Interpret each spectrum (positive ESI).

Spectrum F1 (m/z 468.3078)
major, over 40%:
184.0720
moderate, 10 to 40%:
104.1098 185.0774
minor, up to 10%:
49.0418 112.0840 119.0862 [C9H11+] 120.0796 [C8H10N+] 152.0342 [C7H6NO3+] 163.0116 166.0615 [C5H13NO3P+] 169.0487 [C8H9O4+] 182.0811 [C9H12NO3+] 193.0978 [C8H18O3P+] 198.0877 [C6H17NO4P+] 199.1466 [C15H19+] 211.2034 228.2125 274.1531 276.1446 294.2801 [C19H36NO+] 296.9047 336.9281 337.0777 345.1580 355.2634 370.9604 403.2299 409.1751
Interpretation: Ion formula C22H47NO7P+; adduct and structure open. Class: Glycerophospholipids. Confidence 0.99. Observed at 5.0 min.

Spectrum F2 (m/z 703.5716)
major, over 40%:
184.0726 288.2866
moderate, 10 to 40%:
120.0807 [C8H10N+] 129.0997 234.1389 288.3310 289.2876 290.2975 490.2766
minor, up to 10%:
104.1065 [C5H14NO+] 115.0580 118.0883 126.0906 [C7H12NO+] 136.0795 174.8505 185.1596 201.1234 [C9H17N2O3+] 221.1186 268.2665 271.1104 337.2709 348.1407 354.2948 357.2154 456.8698 504.2255 524.5706 560.5036 [C36H66NO3+]
Interpretation: Level 3: SM 34:1;O2 | C39H79N2O6P | [M+H]+. Observed at 5.4 min.

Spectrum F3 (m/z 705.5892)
major, over 40%:
184.0727 379.2809
moderate, 10 to 40%:
185.0757 353.2641
minor, up to 10%:
104.1104 121.1010 124.9983 186.0724 279.2659 313.2712 314.2690 339.2875 [C21H39O3+] 340.2935 349.2092 349.2712 350.2664 350.3008 351.2442 354.2679 357.2997 363.2665 365.2677 372.2944 373.2117 378.3363 379.3307 380.2869 563.5338
Interpretation: Level 3: SM 34:0;O2 | C39H81N2O6P | [M+H]+. Observed at 7.7 min.

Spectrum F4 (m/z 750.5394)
major, over 40%:
164.0066 184.0731 253.0718 361.2737 [C23H37O3+] 466.5347 [C32H68N+] 467.5382 617.5084
moderate, 10 to 40%:
121.0989 131.0876 145.9974 185.0761 213.1656 242.2809 271.0765 [C19H11O2+] 362.2740 387.2838 389.3084 [C28H39N+•] 392.2940 480.5333 481.5509 482.5229 539.5867 609.5242 [C41H69O3+] 618.5049 704.4997 [C41H71NO6P+] 746.7967 746.8469 747.8468
Interpretation: Precursor ion composition C43H77NO7P+; no structure assigned. Observed at 12.3 min.

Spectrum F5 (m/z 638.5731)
major, over 40%:
339.2875 [C21H39O3+]
moderate, 10 to 40%:
265.2534 [C18H33O+] 340.2916 603.5371 [C39H71O4+]
minor, up to 10%:
96.0896 100.8886 111.1182 123.1175 [C9H15+] 132.1070 135.1160 [C10H15+] 177.1689 206.9842 247.2416 [C18H31+] 248.2238 258.2816 260.1164 264.2692 [C18H34N+] 266.2587 282.3135 [C19H40N+] 320.3288 [C22H42N+] 339.3663 509.5431 511.5552 520.5837 [C36H74N+] 535.6009 591.0183 604.5329 [C38H70NO4+] 635.6561
Interpretation: diacylglycerol; DG 18:1_18:1; C39H72O5; [M+NH4]+. Double-bond positions are not determined. Observed at 12.7 min.

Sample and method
Study organism: Pseudomonas aeruginosa group
Acquired on: maXis
Material: sputum (uncultured)
Health: cystic fibrosis
Data set: WinCF pH Experiments
